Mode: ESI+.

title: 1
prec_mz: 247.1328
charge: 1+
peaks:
  143.0856: 27  # C11H11+
  157.1012: 12  # C12H13+ (loss of C3H6O3)
  161.0960: 21  # C11H13O+ (loss of C4H6O2)
  171.1168: 15  # C13H15+ (loss of C2H4O3)
  175.1117: 24  # C12H15O+ (loss of C3H4O2)
  186.1039: 14
  189.0910: 28  # C12H13O2+ (loss of C3H6O)
  189.1273: 29  # C13H17O+ (loss of C2H2O2)
  199.1117: 17  # C14H15O+ (loss of CH4O2)
  201.1273: 17  # C14H17O+ (loss of CH2O2)
  211.1117: 54  # C15H15O+ (loss of 2 H2O)
  217.1223: 100  # C14H17O2+ (loss of CH2O)
  229.1222: 11  # C15H17O2+ (loss of H2O)
  247.1327: 37  # precursor
-> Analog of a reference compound (CC1C(=O)OC2C1CCC1(C)C(=O)C(=O)C(O)C(C)C21); mass difference -34.0055, -H2O2. (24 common, 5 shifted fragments) That gives C15H18O3 ([M+H]+). Treat the relationship as a lead only. RT 160 s.

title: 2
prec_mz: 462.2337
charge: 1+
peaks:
  85.0290: 6  # C4H5O2+
  97.0289: 5  # C5H5O2+
  201.1275: 38  # C14H17O+
  217.1225: 22  # C14H17O2+
  219.1380: 61  # C14H19O2+
  229.1228: 5  # C15H17O2+
  247.1329: 100  # C15H19O3+
  265.1442: 19  # C15H21O4+
-> Likely formula C21H32O10 ([M+NH4]+, ion C21H36NO10+). RT 153 s.

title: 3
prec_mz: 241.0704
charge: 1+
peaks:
  81.0704: 5  # C6H9+
  109.0651: 14  # C7H9O+
  119.0493: 5  # C8H7O+
  135.0441: 14  # C8H7O2+
  137.0597: 9  # C8H9O2+
  163.0389: 43  # C9H7O3+ (loss of C2H6O3)
  165.0546: 5  # C9H9O3+ (loss of C2H4O3)
  173.0233: 6
  181.0494: 17  # C9H9O4+ (loss of C2H4O2)
  191.0337: 100  # C10H7O4+ (loss of CH6O2)
  205.0494: 9  # C11H9O4+ (loss of 2 H2O)
  209.0443: 25  # C10H9O5+ (loss of CH4O)
  223.0599: 6  # C11H11O5+ (loss of H2O)
  227.0548: 22  # C10H11O6+ (loss of CH2)
-> Composition C11H13O6+; not identified further. RT 162 s.

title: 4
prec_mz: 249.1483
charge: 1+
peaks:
  119.0855: 28  # C9H11+
  145.1013: 64  # C11H13+
  147.1166: 30  # C11H15+
  157.1012: 25  # C12H13+ (loss of C3H8O3)
  159.1169: 39  # C12H15+ (loss of C3H6O3)
  161.1319: 30  # C12H17+ (loss of C3H4O3)
  173.1321: 25  # C13H17+ (loss of C2H4O3)
  175.1116: 34  # C12H15O+ (loss of C3H6O2)
  185.1328: 37  # C14H17+ (loss of CH2O2 + H2O)
  203.1434: 51  # C14H19O+ (loss of CH2O2)
  205.1224: 34  # C13H17O2+ (loss of C2H4O)
  231.0630: 51
  231.1369: 43
  249.1483: 100  # precursor
-> Composition C15H21O3+; not identified further. RT 158 s.

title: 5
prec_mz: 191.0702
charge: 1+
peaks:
  95.0496: 4  # C6H7O+ (loss of C5H4O2)
  103.0546: 5  # C8H7+ (loss of C3H4O3)
  119.0858: 8  # C9H11+ (loss of C2O3)
  131.0492: 19  # C9H7O+ (loss of C2H4O2)
  159.0441: 100  # C10H7O2+ (loss of CH4O)
  191.0702: 82  # precursor
-> Level 3: related to the [M+H-H2O]+ ion of Sinapyl alcohol, COc1cc(C=CCO)cc(OC)c1O, with -H2 (-2.0157 Da). 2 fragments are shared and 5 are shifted. Ion formula C11H11O3+. Treat the relationship as a lead only. RT 157 s.

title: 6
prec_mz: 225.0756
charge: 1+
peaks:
  81.0704: 5  # C6H9+
  91.0547: 6  # C7H7+
  109.0652: 18  # C7H9O+
  119.0495: 8  # C8H7O+
  121.0652: 5  # C8H9O+
  123.0443: 8  # C7H7O2+
  137.0597: 20  # C8H9O2+ (loss of C3H4O3)
  147.0440: 18  # C9H7O2+ (loss of C2H6O3)
  151.0388: 5  # C8H7O3+ (loss of C3H6O2)
  165.0547: 74  # C9H9O3+ (loss of C2H4O2)
  175.0390: 59  # C10H7O3+ (loss of CH6O2)
  193.0496: 100  # C10H9O4+ (loss of CH4O)
  207.0651: 22  # C11H11O4+ (loss of H2O)
  211.0602: 7  # C10H11O5+ (loss of CH2)
-> Composition C11H13O5+; not identified further. RT 157 s.

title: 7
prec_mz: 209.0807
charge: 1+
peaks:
  84.9602: 8
  91.0546: 5  # C7H7+
  93.0703: 11  # C7H9+
  107.0495: 4  # C7H7O+
  121.0650: 22  # C8H9O+ (loss of C3H4O3)
  131.0492: 16  # C9H7O+ (loss of C2H6O3)
  135.0441: 13  # C8H7O2+ (loss of C3H6O2)
  149.0597: 92  # C9H9O2+ (loss of C2H4O2)
  159.0439: 11  # C10H7O2+ (loss of CH6O2)
  177.0546: 100  # C10H9O3+ (loss of CH4O)
  191.0338: 10
  191.0702: 13  # C11H11O3+ (loss of H2O)
  195.0652: 38  # C10H11O4+ (loss of CH2)
  209.0809: 20  # precursor
-> Composition C11H13O4+; not identified further. RT 157 s.

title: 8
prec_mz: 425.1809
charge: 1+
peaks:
  85.0290: 4  # C4H5O2+
  186.1040: 4
  187.1118: 12  # C13H15O+
  199.1116: 13  # C14H15O+
  217.1223: 100  # C14H17O2+
  227.1064: 11  # C15H15O2+
  233.1168: 5  # C14H17O3+
  245.1172: 75  # C15H17O3+
  249.1476: 5
-> Likely formula C21H28O9 ([M+H]+, ion C21H29O9+). RT 159 s.

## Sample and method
Organism: Stachytarpheta cayennensis
MS platform: Q Exactive
Method: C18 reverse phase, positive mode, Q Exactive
Latitude and longitude as deposited: 21.63 N, 158.04 W
Extract: methanol-water (4:1)
Material: plant
Study: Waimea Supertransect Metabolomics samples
